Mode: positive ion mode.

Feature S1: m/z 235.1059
80.0499=20 [C5H6N+]; 82.0652=36 [C5H8N+]; 83.0726=20; 84.0804=11 [C5H10N+]; 92.0493=6 [C6H6N+]; 93.0334=8 [C6H5O+]; 100.0757=7 [C5H10NO+]; 108.0442=16 [C6H6NO+]; 109.0520=9; 110.0595=11 [C6H8NO+]; 120.0444=27 [C7H6NO+]; 122.0601=12 [C7H8NO+]; 133.0521=8; 136.0393=39 [C7H6NO2+ (C5H9NO lost)]; 138.0549=13 [C7H8NO2+ (C5H7NO lost)]; 146.0601=11 [C9H8NO+ (C3H7NO2 lost)]; 148.0392=20 [C8H6NO2+ (C4H9NO lost)]; 161.1071=7 [C10H13N2+ (C2H2O3 lost)]; 162.0547=4 [C9H8NO2+ (C3H7NO lost)]; 172.0754=4 [C11H10NO+ (CH5NO2 lost)]; 174.0910=6 [C11H12NO+ (CH3NO2 lost)]; 188.0711=4 [C11H10NO2+ (CH5NO lost)]; 189.0657=48 [C10H9N2O2+ (C2H6O lost)]; 190.0686=5; 217.0969=100 [C12H13N2O2+ (H2O lost)]; 218.1000=12; 235.1074=60 [precursor]
Result: Likely formula C12H14N2O3 ([M+H]+, ion C12H15N2O3+). RT 165 s.
Structure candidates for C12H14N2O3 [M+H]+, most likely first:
Kleboxymycin, O=C1c2cccc(O)c2NC(O)C2CCCN12 0.43
not listed 0.57

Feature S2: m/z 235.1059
80.0498=21 [C5H6N+]; 82.0650=38 [C5H8N+]; 83.0727=21; 84.0805=11 [C5H10N+]; 92.0495=6 [C6H6N+]; 93.0333=10 [C6H5O+]; 98.0600=5 [C5H8NO+]; 100.0758=7 [C5H10NO+]; 108.0443=15 [C6H6NO+]; 109.0516=8; 110.0599=12 [C6H8NO+]; 120.0444=28 [C7H6NO+]; 122.0600=14 [C7H8NO+]; 133.0520=9; 136.0392=41 [C7H6NO2+ (C5H9NO lost)]; 138.0549=14 [C7H8NO2+ (C5H7NO lost)]; 146.0601=11 [C9H8NO+ (C3H7NO2 lost)]; 148.0391=22 [C8H6NO2+ (C4H9NO lost)]; 161.1071=8 [C10H13N2+ (C2H2O3 lost)]; 162.0545=4 [C9H8NO2+ (C3H7NO lost)]; 172.0752=4 [C11H10NO+ (CH5NO2 lost)]; 174.0909=8 [C11H12NO+ (CH3NO2 lost)]; 188.0708=5 [C11H10NO2+ (CH5NO lost)]; 189.0658=50 [C10H9N2O2+ (C2H6O lost)]; 190.0690=5; 217.0969=100 [C12H13N2O2+ (H2O lost)]; 218.0998=13; 235.1074=56 [precursor]
Result: Likely formula C12H14N2O3 ([M+H]+, ion C12H15N2O3+). RT 166 s.

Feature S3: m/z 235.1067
80.0500=20 [C5H6N+]; 82.0652=40 [C5H8N+]; 83.0727=21; 84.0805=13 [C5H10N+]; 92.0495=5 [C6H6N+]; 93.0336=10 [C6H5O+]; 98.0601=5 [C5H8NO+]; 100.0756=7 [C5H10NO+]; 108.0444=15 [C6H6NO+]; 109.0519=10; 110.0599=11 [C6H8NO+]; 120.0443=30 [C7H6NO+]; 122.0600=14 [C7H8NO+]; 133.0521=8; 136.0393=41 [C7H6NO2+ (C5H9NO lost)]; 138.0550=15 [C7H8NO2+ (C5H7NO lost)]; 146.0602=12 [C9H8NO+ (C3H7NO2 lost)]; 148.0391=22 [C8H6NO2+ (C4H9NO lost)]; 161.1067=7 [C10H13N2+ (C2H2O3 lost)]; 162.0548=5 [C9H8NO2+ (C3H7NO lost)]; 172.0756=5 [C11H10NO+ (CH5NO2 lost)]; 174.0914=6 [C11H12NO+ (CH3NO2 lost)]; 189.0660=49 [C10H9N2O2+ (C2H6O lost)]; 190.0692=5; 200.0703=5 [C12H10NO2+ (H2O + NH3 lost)]; 217.0971=100 [C12H13N2O2+ (H2O lost)]; 218.0999=12; 235.1077=61 [precursor]
Result: Likely formula C12H14N2O3 ([M+H]+, ion C12H15N2O3+). RT 170 s.
Structure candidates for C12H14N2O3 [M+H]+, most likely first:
Kleboxymycin, O=C1c2cccc(O)c2NC(O)C2CCCN12 0.43
not listed 0.57

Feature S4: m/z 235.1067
80.0499=24 [C5H6N+]; 82.0651=44 [C5H8N+]; 83.0728=23; 84.0805=13 [C5H10N+]; 92.0496=7 [C6H6N+]; 93.0334=10 [C6H5O+]; 95.0496=5 [C6H7O+]; 98.0602=5 [C5H8NO+]; 100.0756=8 [C5H10NO+]; 108.0443=19 [C6H6NO+]; 109.0518=12; 110.0598=15 [C6H8NO+]; 120.0444=32 [C7H6NO+]; 122.0600=15 [C7H8NO+]; 133.0523=9; 136.0393=42 [C7H6NO2+ (C5H9NO lost)]; 138.0548=17 [C7H8NO2+ (C5H7NO lost)]; 146.0601=13 [C9H8NO+ (C3H7NO2 lost)]; 148.0393=23 [C8H6NO2+ (C4H9NO lost)]; 161.1068=9 [C10H13N2+ (C2H2O3 lost)]; 162.0547=6 [C9H8NO2+ (C3H7NO lost)]; 172.0757=5 [C11H10NO+ (CH5NO2 lost)]; 174.0912=7 [C11H12NO+ (CH3NO2 lost)]; 189.0656=54 [C10H9N2O2+ (C2H6O lost)]; 190.0688=6; 217.0971=100 [C12H13N2O2+ (H2O lost)]; 218.1004=12; 235.1078=54 [precursor]
Result: Likely formula C12H14N2O3 ([M+H]+, ion C12H15N2O3+). RT 171 s.
Structure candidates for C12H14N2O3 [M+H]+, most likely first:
Kleboxymycin, O=C1c2cccc(O)c2NC(O)C2CCCN12 0.43
not listed 0.57

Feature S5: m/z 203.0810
78.0338=1 [C5H4N+]; 80.0499=3 [C5H6N+]; 84.0442=2 [C4H6NO+]; 90.0336=3 [C6H4N+]; 103.0546=1 [C8H7+]; 104.0495=1 [C7H6N+ (C4H5NO2 lost)]; 106.0287=3 [C6H4NO+ (C5H7NO lost)]; 108.0442=2 [C6H6NO+ (C5H5NO lost)]; 115.0531=1 [C9H7+ (C2H4N2O2 lost)]; 118.0290=13 [C7H4NO+ (C4H7NO lost)]; 119.0315=1; 120.0446=1 [C7H6NO+ (C4H5NO lost)]; 130.0663=2 [C9H8N+ (C2H3NO2 lost)]; 132.0443=5 [C8H6NO+ (C3H5NO lost)]; 136.0385=2 [C7H6NO2+ (C4H5N lost)]; 140.0486=1 [C10H6N+ (CH5NO2 lost)]; 143.0733=1; 145.0405=1 [C8H5N2O+ (C3H6O lost)]; 146.0241=1; 148.0399=1 [C8H6NO2+ (C3H5N lost)]; 158.0613=1 [C10H8NO+ (CH3NO lost)]; 160.0759=6 [C10H10NO+ (HNCO lost)]; 161.0777=1; 175.0501=2 [C9H7N2O2+ (C2H4 lost)]; 185.0703=3 [C11H9N2O+ (H2O lost)]; 186.0554=1 [C11H8NO2+ (NH3 lost)]; 201.0657=1; 203.0815=100 [precursor]
Result: Likely formula C11H10N2O2 ([M+H]+, ion C11H11N2O2+). RT 172 s.
Structure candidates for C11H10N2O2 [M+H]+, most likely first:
O=c1c2cccc(O)c2nc2n1CCC2 0.33
2-cyclopropyl-6-hydroxy-3H-quinazolin-4-one, O=c1[nH]c(C2CC2)nc2ccc(O)cc12 0.03
not listed 0.64

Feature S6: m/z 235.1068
80.0497=23 [C5H6N+]; 82.0652=40 [C5H8N+]; 83.0728=24; 84.0805=12 [C5H10N+]; 92.0495=6 [C6H6N+]; 93.0332=9 [C6H5O+]; 98.0600=5 [C5H8NO+]; 100.0756=8 [C5H10NO+]; 108.0444=17 [C6H6NO+]; 109.0518=12; 110.0598=13 [C6H8NO+]; 120.0444=31 [C7H6NO+]; 122.0601=15 [C7H8NO+]; 133.0524=9; 136.0395=42 [C7H6NO2+ (C5H9NO lost)]; 138.0549=17 [C7H8NO2+ (C5H7NO lost)]; 146.0601=14 [C9H8NO+ (C3H7NO2 lost)]; 148.0394=22 [C8H6NO2+ (C4H9NO lost)]; 161.1073=9 [C10H13N2+ (C2H2O3 lost)]; 162.0551=6 [C9H8NO2+ (C3H7NO lost)]; 172.0752=5 [C11H10NO+ (CH5NO2 lost)]; 174.0914=7 [C11H12NO+ (CH3NO2 lost)]; 189.0659=55 [C10H9N2O2+ (C2H6O lost)]; 190.0689=6; 200.0708=5 [C12H10NO2+ (H2O + NH3 lost)]; 217.0971=100 [C12H13N2O2+ (H2O lost)]; 218.1005=13; 235.1077=54 [precursor]
Result: Likely formula C12H14N2O3 ([M+H]+, ion C12H15N2O3+). RT 173 s.
Structure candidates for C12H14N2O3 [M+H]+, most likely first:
Kleboxymycin, O=C1c2cccc(O)c2NC(O)C2CCCN12 0.43
not listed 0.57

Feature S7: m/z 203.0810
77.0393=1 [C6H5+]; 78.0345=1 [C5H4N+]; 80.0500=4 [C5H6N+]; 90.0338=2 [C6H4N+]; 93.0333=1 [C6H5O+]; 106.0289=3 [C6H4NO+ (C5H7NO lost)]; 108.0443=2 [C6H6NO+ (C5H5NO lost)]; 115.0542=1 [C9H7+ (C2H4N2O2 lost)]; 118.0286=11 [C7H4NO+ (C4H7NO lost)]; 119.0324=1; 120.0439=1 [C7H6NO+ (C4H5NO lost)]; 130.0652=2 [C9H8N+ (C2H3NO2 lost)]; 132.0444=5 [C8H6NO+ (C3H5NO lost)]; 135.0308=1; 136.0397=2 [C7H6NO2+ (C4H5N lost)]; 140.0497=1 [C10H6N+ (CH5NO2 lost)]; 146.0241=1; 147.0551=1 [C8H7N2O+ (C3H4O lost)]; 148.0398=1 [C8H6NO2+ (C3H5N lost)]; 158.0600=1 [C10H8NO+ (CH3NO lost)]; 160.0759=7 [C10H10NO+ (HNCO lost)]; 162.0547=1 [C9H8NO2+ (C2H3N lost)]; 175.0501=2 [C9H7N2O2+ (C2H4 lost)]; 177.0649=1 [C9H9N2O2+ (C2H2 lost)]; 185.0710=3 [C11H9N2O+ (H2O lost)]; 186.0550=1 [C11H8NO2+ (NH3 lost)]; 201.0658=1; 203.0814=100 [precursor]
Result: Likely formula C11H10N2O2 ([M+H]+, ion C11H11N2O2+). RT 174 s.
Structure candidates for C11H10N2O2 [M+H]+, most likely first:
O=c1c2cccc(O)c2nc2n1CCC2 0.33
2-cyclopropyl-6-hydroxy-3H-quinazolin-4-one, O=c1[nH]c(C2CC2)nc2ccc(O)cc12 0.03
not listed 0.64

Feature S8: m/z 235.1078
77.0401=4 [C6H5+]; 80.0497=23 [C5H6N+]; 82.0651=41 [C5H8N+]; 83.0728=24; 84.0806=12 [C5H10N+]; 92.0495=5 [C6H6N+]; 93.0334=9 [C6H5O+]; 95.0487=5 [C6H7O+]; 98.0599=5 [C5H8NO+]; 100.0755=7 [C5H10NO+]; 108.0445=19 [C6H6NO+]; 109.0518=11; 110.0598=13 [C6H8NO+]; 120.0444=34 [C7H6NO+]; 122.0600=14 [C7H8NO+]; 133.0520=9; 136.0393=41 [C7H6NO2+ (C5H9NO lost)]; 138.0549=15 [C7H8NO2+ (C5H7NO lost)]; 146.0601=12 [C9H8NO+ (C3H7NO2 lost)]; 148.0390=22 [C8H6NO2+ (C4H9NO lost)]; 161.1074=8 [C10H13N2+ (C2H2O3 lost)]; 174.0912=6 [C11H12NO+ (CH3NO2 lost)]; 188.0705=5 [C11H10NO2+ (CH5NO lost)]; 189.0659=52 [C10H9N2O2+ (C2H6O lost)]; 190.0689=5; 217.0970=100 [C12H13N2O2+ (H2O lost)]; 218.0997=12; 235.1076=52 [precursor]
Result: Likely formula C12H14N2O3 ([M+H]+, ion C12H15N2O3+). RT 175 s.
Structure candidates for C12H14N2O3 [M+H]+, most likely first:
Kleboxymycin, O=C1c2cccc(O)c2NC(O)C2CCCN12 0.43
not listed 0.57

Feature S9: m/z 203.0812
78.0339=1 [C5H4N+]; 80.0499=3 [C5H6N+]; 90.0338=2 [C6H4N+]; 91.0181=1; 93.0330=1 [C6H5O+]; 103.0542=1 [C8H7+]; 104.0497=1 [C7H6N+ (C4H5NO2 lost)]; 106.0286=3 [C6H4NO+ (C5H7NO lost)]; 107.0364=1; 108.0444=2 [C6H6NO+ (C5H5NO lost)]; 118.0286=11 [C7H4NO+ (C4H7NO lost)]; 119.0320=1; 120.0443=1 [C7H6NO+ (C4H5NO lost)]; 130.0652=2 [C9H8N+ (C2H3NO2 lost)]; 132.0446=5 [C8H6NO+ (C3H5NO lost)]; 135.0317=1; 136.0396=2 [C7H6NO2+ (C4H5N lost)]; 145.0397=1 [C8H5N2O+ (C3H6O lost)]; 146.0239=1; 147.0909=1 [C9H11N2+ (C2O2 lost)]; 158.0599=2 [C10H8NO+ (CH3NO lost)]; 160.0756=8 [C10H10NO+ (HNCO lost)]; 161.0775=1; 175.0504=1 [C9H7N2O2+ (C2H4 lost)]; 185.0708=3 [C11H9N2O+ (H2O lost)]; 186.0545=1 [C11H8NO2+ (NH3 lost)]; 201.0663=1; 203.0814=100 [precursor]
Result: Likely formula C11H10N2O2 ([M+H]+, ion C11H11N2O2+). RT 175 s.
Structure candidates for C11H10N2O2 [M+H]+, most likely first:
O=c1c2cccc(O)c2nc2n1CCC2 0.33
2-cyclopropyl-6-hydroxy-3H-quinazolin-4-one, O=c1[nH]c(C2CC2)nc2ccc(O)cc12 0.03
not listed 0.64

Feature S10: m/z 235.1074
80.0499=21 [C5H6N+]; 82.0651=39 [C5H8N+]; 83.0729=22; 84.0807=10 [C5H10N+]; 92.0497=6 [C6H6N+]; 93.0334=9 [C6H5O+]; 98.0599=5 [C5H8NO+]; 100.0757=7 [C5H10NO+]; 108.0443=18 [C6H6NO+]; 109.0520=11; 110.0599=15 [C6H8NO+]; 120.0444=30 [C7H6NO+]; 122.0600=15 [C7H8NO+]; 133.0523=10; 136.0394=40 [C7H6NO2+ (C5H9NO lost)]; 138.0551=14 [C7H8NO2+ (C5H7NO lost)]; 146.0601=12 [C9H8NO+ (C3H7NO2 lost)]; 148.0393=21 [C8H6NO2+ (C4H9NO lost)]; 152.0340=5 [C7H6NO3+ (C5H9N lost)]; 161.1075=7 [C10H13N2+ (C2H2O3 lost)]; 162.0555=4 [C9H8NO2+ (C3H7NO lost)]; 174.0910=7 [C11H12NO+ (CH3NO2 lost)]; 188.0706=4 [C11H10NO2+ (CH5NO lost)]; 189.0658=52 [C10H9N2O2+ (C2H6O lost)]; 191.1178=5 [C11H15N2O+ (CO2 lost)]; 217.0972=100 [C12H13N2O2+ (H2O lost)]; 218.1003=13; 235.1076=56 [precursor]
Result: Likely formula C12H14N2O3 ([M+H]+, ion C12H15N2O3+). RT 176 s.
Structure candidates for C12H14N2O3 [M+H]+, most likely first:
Kleboxymycin, O=C1c2cccc(O)c2NC(O)C2CCCN12 0.43
not listed 0.57

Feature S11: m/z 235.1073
80.0499=23 [C5H6N+]; 82.0652=40 [C5H8N+]; 83.0727=23; 84.0805=11 [C5H10N+]; 92.0494=7 [C6H6N+]; 93.0335=10 [C6H5O+]; 95.0492=4 [C6H7O+]; 98.0600=6 [C5H8NO+]; 100.0756=7 [C5H10NO+]; 108.0444=17 [C6H6NO+]; 109.0519=10; 110.0598=13 [C6H8NO+]; 120.0445=30 [C7H6NO+]; 122.0599=14 [C7H8NO+]; 133.0520=9; 136.0393=41 [C7H6NO2+ (C5H9NO lost)]; 138.0551=14 [C7H8NO2+ (C5H7NO lost)]; 146.0601=12 [C9H8NO+ (C3H7NO2 lost)]; 148.0393=22 [C8H6NO2+ (C4H9NO lost)]; 161.1076=8 [C10H13N2+ (C2H2O3 lost)]; 174.0909=8 [C11H12NO+ (CH3NO2 lost)]; 188.0707=5 [C11H10NO2+ (CH5NO lost)]; 189.0659=54 [C10H9N2O2+ (C2H6O lost)]; 190.0687=5; 191.1174=5 [C11H15N2O+ (CO2 lost)]; 217.0969=100 [C12H13N2O2+ (H2O lost)]; 218.1001=13; 235.1076=51 [precursor]
Result: Likely formula C12H14N2O3 ([M+H]+, ion C12H15N2O3+). RT 178 s.
Structure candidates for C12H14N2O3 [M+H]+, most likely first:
Kleboxymycin, O=C1c2cccc(O)c2NC(O)C2CCCN12 0.43
not listed 0.57

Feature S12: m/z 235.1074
77.0398=5 [C6H5+]; 80.0500=20 [C5H6N+]; 82.0651=41 [C5H8N+]; 83.0725=23; 84.0803=12 [C5H10N+]; 92.0493=6 [C6H6N+]; 93.0334=10 [C6H5O+]; 95.0489=4 [C6H7O+]; 98.0600=5 [C5H8NO+]; 100.0757=8 [C5H10NO+]; 108.0443=18 [C6H6NO+]; 109.0519=12; 110.0598=14 [C6H8NO+]; 120.0443=33 [C7H6NO+]; 122.0600=15 [C7H8NO+]; 133.0523=9; 136.0393=42 [C7H6NO2+ (C5H9NO lost)]; 138.0551=15 [C7H8NO2+ (C5H7NO lost)]; 146.0602=13 [C9H8NO+ (C3H7NO2 lost)]; 148.0393=22 [C8H6NO2+ (C4H9NO lost)]; 161.1072=9 [C10H13N2+ (C2H2O3 lost)]; 162.0548=5 [C9H8NO2+ (C3H7NO lost)]; 174.0912=8 [C11H12NO+ (CH3NO2 lost)]; 189.0658=53 [C10H9N2O2+ (C2H6O lost)]; 190.0686=5; 217.0968=100 [C12H13N2O2+ (H2O lost)]; 218.1004=13; 235.1076=52 [precursor]
Result: Likely formula C12H14N2O3 ([M+H]+, ion C12H15N2O3+). RT 179 s.
Structure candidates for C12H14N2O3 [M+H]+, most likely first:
Kleboxymycin, O=C1c2cccc(O)c2NC(O)C2CCCN12 0.43
not listed 0.57

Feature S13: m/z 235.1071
80.0498=23 [C5H6N+]; 82.0650=41 [C5H8N+]; 83.0726=21; 84.0806=12 [C5H10N+]; 92.0495=5 [C6H6N+]; 93.0333=8 [C6H5O+]; 98.0600=4 [C5H8NO+]; 100.0755=7 [C5H10NO+]; 108.0442=18 [C6H6NO+]; 109.0518=12; 110.0597=15 [C6H8NO+]; 120.0442=32 [C7H6NO+]; 122.0598=16 [C7H8NO+]; 133.0522=9; 136.0391=41 [C7H6NO2+ (C5H9NO lost)]; 138.0548=15 [C7H8NO2+ (C5H7NO lost)]; 146.0600=12 [C9H8NO+ (C3H7NO2 lost)]; 148.0391=22 [C8H6NO2+ (C4H9NO lost)]; 152.0338=4 [C7H6NO3+ (C5H9N lost)]; 161.1072=8 [C10H13N2+ (C2H2O3 lost)]; 162.0544=5 [C9H8NO2+ (C3H7NO lost)]; 174.0912=7 [C11H12NO+ (CH3NO2 lost)]; 189.0656=49 [C10H9N2O2+ (C2H6O lost)]; 190.0688=5; 191.1176=4 [C11H15N2O+ (CO2 lost)]; 217.0968=100 [C12H13N2O2+ (H2O lost)]; 218.1001=12; 235.1073=49 [precursor]
Result: Likely formula C12H14N2O3 ([M+H]+, ion C12H15N2O3+). RT 180 s.
Structure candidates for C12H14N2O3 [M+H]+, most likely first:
Kleboxymycin, O=C1c2cccc(O)c2NC(O)C2CCCN12 0.43
not listed 0.57

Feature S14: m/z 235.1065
80.0499=20 [C5H6N+]; 82.0652=38 [C5H8N+]; 83.0727=22; 84.0806=11 [C5H10N+]; 92.0495=5 [C6H6N+]; 93.0335=7 [C6H5O+]; 98.0600=5 [C5H8NO+]; 100.0754=7 [C5H10NO+]; 108.0443=16 [C6H6NO+]; 109.0518=10; 110.0599=13 [C6H8NO+]; 120.0444=28 [C7H6NO+]; 122.0599=13 [C7H8NO+]; 133.0520=8; 136.0392=39 [C7H6NO2+ (C5H9NO lost)]; 138.0549=14 [C7H8NO2+ (C5H7NO lost)]; 146.0600=10 [C9H8NO+ (C3H7NO2 lost)]; 148.0392=21 [C8H6NO2+ (C4H9NO lost)]; 152.0343=5 [C7H6NO3+ (C5H9N lost)]; 161.1071=7 [C10H13N2+ (C2H2O3 lost)]; 174.0911=7 [C11H12NO+ (CH3NO2 lost)]; 188.0704=4 [C11H10NO2+ (CH5NO lost)]; 189.0658=50 [C10H9N2O2+ (C2H6O lost)]; 190.0692=5; 191.1173=5 [C11H15N2O+ (CO2 lost)]; 217.0970=100 [C12H13N2O2+ (H2O lost)]; 218.1003=14; 235.1076=56 [precursor]
Result: Likely formula C12H14N2O3 ([M+H]+, ion C12H15N2O3+). RT 181 s.
Structure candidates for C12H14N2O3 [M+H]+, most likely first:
Kleboxymycin, O=C1c2cccc(O)c2NC(O)C2CCCN12 0.43
not listed 0.57

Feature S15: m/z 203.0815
77.0398=1 [C6H5+]; 78.0346=1 [C5H4N+]; 80.0492=2 [C5H6N+]; 90.0340=2 [C6H4N+]; 91.0171=1; 93.0333=1 [C6H5O+]; 103.0542=1 [C8H7+]; 106.0287=3 [C6H4NO+ (C5H7NO lost)]; 108.0441=3 [C6H6NO+ (C5H5NO lost)]; 118.0286=11 [C7H4NO+ (C4H7NO lost)]; 119.0598=1 [C7H7N2+ (C4H4O2 lost)]; 120.0443=1 [C7H6NO+ (C4H5NO lost)]; 130.0653=2 [C9H8N+ (C2H3NO2 lost)]; 132.0441=5 [C8H6NO+ (C3H5NO lost)]; 133.0480=1; 136.0395=2 [C7H6NO2+ (C4H5N lost)]; 145.0404=1 [C8H5N2O+ (C3H6O lost)]; 148.0396=1 [C8H6NO2+ (C3H5N lost)]; 158.0600=1 [C10H8NO+ (CH3NO lost)]; 160.0753=7 [C10H10NO+ (HNCO lost)]; 161.0777=1; 162.0545=1 [C9H8NO2+ (C2H3N lost)]; 175.0503=1 [C9H7N2O2+ (C2H4 lost)]; 177.0645=1 [C9H9N2O2+ (C2H2 lost)]; 185.0711=2 [C11H9N2O+ (H2O lost)]; 186.0559=1 [C11H8NO2+ (NH3 lost)]; 201.0658=2; 203.0814=100 [precursor]
Result: Likely formula C11H10N2O2 ([M+H]+, ion C11H11N2O2+). RT 185 s.
Structure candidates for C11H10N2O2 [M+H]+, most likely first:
O=c1c2cccc(O)c2nc2n1CCC2 0.33
2-cyclopropyl-6-hydroxy-3H-quinazolin-4-one, O=c1[nH]c(C2CC2)nc2ccc(O)cc12 0.03
not listed 0.64

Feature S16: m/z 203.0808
77.0403=1; 80.0498=3 [C5H6N+]; 90.0339=2 [C6H4N+]; 91.0178=1; 93.0333=1 [C6H5O+]; 103.0534=1 [C8H7+]; 104.0496=1 [C7H6N+ (C4H5NO2 lost)]; 106.0286=2 [C6H4NO+ (C5H7NO lost)]; 108.0439=2 [C6H6NO+ (C5H5NO lost)]; 115.0546=1 [C9H7+ (C2H4N2O2 lost)]; 118.0287=11 [C7H4NO+ (C4H7NO lost)]; 119.0319=1; 130.0654=2 [C9H8N+ (C2H3NO2 lost)]; 132.0446=5 [C8H6NO+ (C3H5NO lost)]; 135.0314=1; 136.0393=3 [C7H6NO2+ (C4H5N lost)]; 140.0488=1 [C10H6N+ (CH5NO2 lost)]; 146.0601=1 [C9H8NO+ (C2H3NO lost)]; 147.0571=1; 158.0602=1 [C10H8NO+ (CH3NO lost)]; 160.0754=7 [C10H10NO+ (HNCO lost)]; 161.0364=1; 162.0556=1 [C9H8NO2+ (C2H3N lost)]; 175.0502=2 [C9H7N2O2+ (C2H4 lost)]; 185.0715=2 [C11H9N2O+ (H2O lost)]; 186.0553=1 [C11H8NO2+ (NH3 lost)]; 201.0651=1; 203.0813=100 [precursor]
Result: Likely formula C11H10N2O2 ([M+H]+, ion C11H11N2O2+). RT 187 s.
Structure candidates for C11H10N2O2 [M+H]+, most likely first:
O=c1c2cccc(O)c2nc2n1CCC2 0.33
2-cyclopropyl-6-hydroxy-3H-quinazolin-4-one, O=c1[nH]c(C2CC2)nc2ccc(O)cc12 0.03
not listed 0.64

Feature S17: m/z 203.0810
78.0342=1 [C5H4N+]; 80.0499=3 [C5H6N+]; 90.0338=1 [C6H4N+]; 91.0184=1; 103.0541=1 [C8H7+]; 106.0286=2 [C6H4NO+ (C5H7NO lost)]; 107.0356=1; 108.0445=2 [C6H6NO+ (C5H5NO lost)]; 115.0545=1 [C9H7+ (C2H4N2O2 lost)]; 118.0288=10 [C7H4NO+ (C4H7NO lost)]; 119.0316=1; 120.0447=1 [C7H6NO+ (C4H5NO lost)]; 130.0650=2 [C9H8N+ (C2H3NO2 lost)]; 132.0444=4 [C8H6NO+ (C3H5NO lost)]; 135.0312=1; 136.0390=3 [C7H6NO2+ (C4H5N lost)]; 145.0393=1 [C8H5N2O+ (C3H6O lost)]; 147.0910=1 [C9H11N2+ (C2O2 lost)]; 148.0395=1 [C8H6NO2+ (C3H5N lost)]; 158.0602=1 [C10H8NO+ (CH3NO lost)]; 160.0757=7 [C10H10NO+ (HNCO lost)]; 161.0776=1; 162.0537=1 [C9H8NO2+ (C2H3N lost)]; 175.0507=1 [C9H7N2O2+ (C2H4 lost)]; 185.0708=2 [C11H9N2O+ (H2O lost)]; 186.0549=1 [C11H8NO2+ (NH3 lost)]; 201.0656=1; 203.0815=100 [precursor]
Result: Likely formula C11H10N2O2 ([M+H]+, ion C11H11N2O2+). Class: Diazanaphthalenes. RT 188 s.
Structure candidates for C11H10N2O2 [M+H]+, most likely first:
O=c1c2cccc(O)c2nc2n1CCC2 0.33
2-cyclopropyl-6-hydroxy-3H-quinazolin-4-one, O=c1[nH]c(C2CC2)nc2ccc(O)cc12 0.03
not listed 0.64

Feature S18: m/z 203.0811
80.0497=4 [C5H6N+]; 90.0335=2 [C6H4N+]; 103.0537=1 [C8H7+]; 104.0501=1 [C7H6N+ (C4H5NO2 lost)]; 105.0441=1 [C6H5N2+ (C5H6O2 lost)]; 106.0287=2 [C6H4NO+ (C5H7NO lost)]; 107.0350=1; 108.0443=3 [C6H6NO+ (C5H5NO lost)]; 115.0543=1 [C9H7+ (C2H4N2O2 lost)]; 118.0288=11 [C7H4NO+ (C4H7NO lost)]; 119.0317=1; 120.0437=1 [C7H6NO+ (C4H5NO lost)]; 130.0648=2 [C9H8N+ (C2H3NO2 lost)]; 132.0442=5 [C8H6NO+ (C3H5NO lost)]; 133.0473=1; 134.0601=1 [C8H8NO+ (C3H3NO lost)]; 136.0392=3 [C7H6NO2+ (C4H5N lost)]; 146.0229=1; 147.0913=1 [C9H11N2+ (C2O2 lost)]; 158.0604=1 [C10H8NO+ (CH3NO lost)]; 160.0760=7 [C10H10NO+ (HNCO lost)]; 161.0778=1; 162.0542=1 [C9H8NO2+ (C2H3N lost)]; 175.0514=1 [C9H7N2O2+ (C2H4 lost)]; 185.0711=3 [C11H9N2O+ (H2O lost)]; 186.0562=1 [C11H8NO2+ (NH3 lost)]; 201.0662=1; 203.0814=100 [precursor]
Result: Likely formula C11H10N2O2 ([M+H]+, ion C11H11N2O2+). RT 189 s.
Structure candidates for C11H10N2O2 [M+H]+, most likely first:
O=c1c2cccc(O)c2nc2n1CCC2 0.33
2-cyclopropyl-6-hydroxy-3H-quinazolin-4-one, O=c1[nH]c(C2CC2)nc2ccc(O)cc12 0.03
not listed 0.64

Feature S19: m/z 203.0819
77.0397=1 [C6H5+]; 80.0509=3 [C5H6N+]; 90.0336=2 [C6H4N+]; 91.0177=1; 103.0538=1 [C8H7+]; 106.0284=2 [C6H4NO+ (C5H7NO lost)]; 108.0442=2 [C6H6NO+ (C5H5NO lost)]; 115.0548=1 [C9H7+ (C2H4N2O2 lost)]; 118.0287=11 [C7H4NO+ (C4H7NO lost)]; 119.0601=1 [C7H7N2+ (C4H4O2 lost)]; 130.0654=2 [C9H8N+ (C2H3NO2 lost)]; 132.0445=4 [C8H6NO+ (C3H5NO lost)]; 133.0473=1; 135.0309=1; 136.0393=2 [C7H6NO2+ (C4H5N lost)]; 140.0500=1 [C10H6N+ (CH5NO2 lost)]; 145.0411=1 [C8H5N2O+ (C3H6O lost)]; 146.0239=1; 147.0546=1 [C8H7N2O+ (C3H4O lost)]; 148.0392=1 [C8H6NO2+ (C3H5N lost)]; 158.0596=1 [C10H8NO+ (CH3NO lost)]; 160.0757=6 [C10H10NO+ (HNCO lost)]; 161.0353=1 [C8H5N2O2+ (C3H6 lost)]; 175.0506=1 [C9H7N2O2+ (C2H4 lost)]; 185.0704=2 [C11H9N2O+ (H2O lost)]; 186.0554=1 [C11H8NO2+ (NH3 lost)]; 201.0660=1; 203.0813=100 [precursor]
Result: Likely formula C11H10N2O2 ([M+H]+, ion C11H11N2O2+). RT 190 s.
Structure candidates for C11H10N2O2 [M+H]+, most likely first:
O=c1c2cccc(O)c2nc2n1CCC2 0.33
2-cyclopropyl-6-hydroxy-3H-quinazolin-4-one, O=c1[nH]c(C2CC2)nc2ccc(O)cc12 0.03
not listed 0.64

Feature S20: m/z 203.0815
78.0352=1 [C5H4N+]; 80.0502=4 [C5H6N+]; 81.0343=1 [C5H5O+]; 90.0333=2 [C6H4N+]; 104.0490=1 [C7H6N+ (C4H5NO2 lost)]; 106.0285=3 [C6H4NO+ (C5H7NO lost)]; 107.0365=1; 108.0442=2 [C6H6NO+ (C5H5NO lost)]; 115.0547=1 [C9H7+ (C2H4N2O2 lost)]; 118.0287=12 [C7H4NO+ (C4H7NO lost)]; 119.0609=1 [C7H7N2+ (C4H4O2 lost)]; 120.0442=1 [C7H6NO+ (C4H5NO lost)]; 130.0650=2 [C9H8N+ (C2H3NO2 lost)]; 132.0444=5 [C8H6NO+ (C3H5NO lost)]; 135.0317=1; 136.0398=3 [C7H6NO2+ (C4H5N lost)]; 140.0487=1 [C10H6N+ (CH5NO2 lost)]; 145.0392=1 [C8H5N2O+ (C3H6O lost)]; 146.0239=1; 147.0922=1 [C9H11N2+ (C2O2 lost)]; 158.0598=2 [C10H8NO+ (CH3NO lost)]; 160.0757=7 [C10H10NO+ (HNCO lost)]; 161.0776=1; 162.0549=1 [C9H8NO2+ (C2H3N lost)]; 175.0499=1 [C9H7N2O2+ (C2H4 lost)]; 185.0706=3 [C11H9N2O+ (H2O lost)]; 201.0654=1; 203.0813=100 [precursor]
Result: Composition C11H11N2O2+; not identified further. Class: Diazanaphthalenes. RT 192 s.

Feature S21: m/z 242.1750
84.0443=7 [C4H6NO+]; 86.0965=7 [C5H12N+]; 108.0812=4 [C7H10N+]; 134.0964=7; 140.1430=6 [C9H18N+]; 146.0957=6 [C10H12N+ (C3H12O3 lost)]; 148.1116=5 [C10H14N+ (C3H10O3 lost)]; 166.0867=6; 176.1069=7 [C11H14NO+ (C2H10O2 lost)]; 182.1179=20 [C10H16NO2+ (C3H8O lost)]; 186.1122=10 [C9H16NO3+ (C4H8 lost)]; 194.1174=98 [C11H16NO2+ (C2H8O lost)]; 195.1222=14; 222.1487=19; 224.1646=17 [C13H22NO2+ (H2O lost)]; 242.1750=100 [precursor]
Result: Ion formula probably C13H24NO3+. RT 195 s.

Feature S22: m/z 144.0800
77.0394=77 [C6H5+ (C4H5N lost)]; 78.0448=6; 80.9483=5; 84.9585=3; 90.0467=24; 91.0540=68 [C7H7+ (C3H3N lost)]; 94.0566=3; 95.0498=4; 103.0542=45 [C8H7+ (C2H3N lost)]; 105.0462=10; 107.0688=3; 108.9835=3; 115.0541=61 [C9H7+ (CH3N lost)]; 117.0576=41; 118.0615=16; 120.0799=15; 127.0536=14 [C10H7+ (NH3 lost)]; 132.0810=4; 133.0875=8; 135.1043=6; 142.0649=19; 144.0797=100
Result: Composition C10H10N+; not identified further. RT 196 s.

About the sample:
Source: Xenorhabdus eapokensis
Mass spectrometer: impact
Preparation in this study: Culture with XAD-16 resin extracted with n-butanol, dried, taken up in methanol, 1:10 dilution; UltiMate 3000 UPLC with Impact II qTOF, positive ESI, MeCN/0.1% formic acid gradient, MS/MS.
Extract: n-butanol extract of XAD-16 resin
Method: UPLC-ESI-qTOF Impact II, positive mode
Material: bacterial culture extract
Project: Xenorhabdus eapokensis
Repository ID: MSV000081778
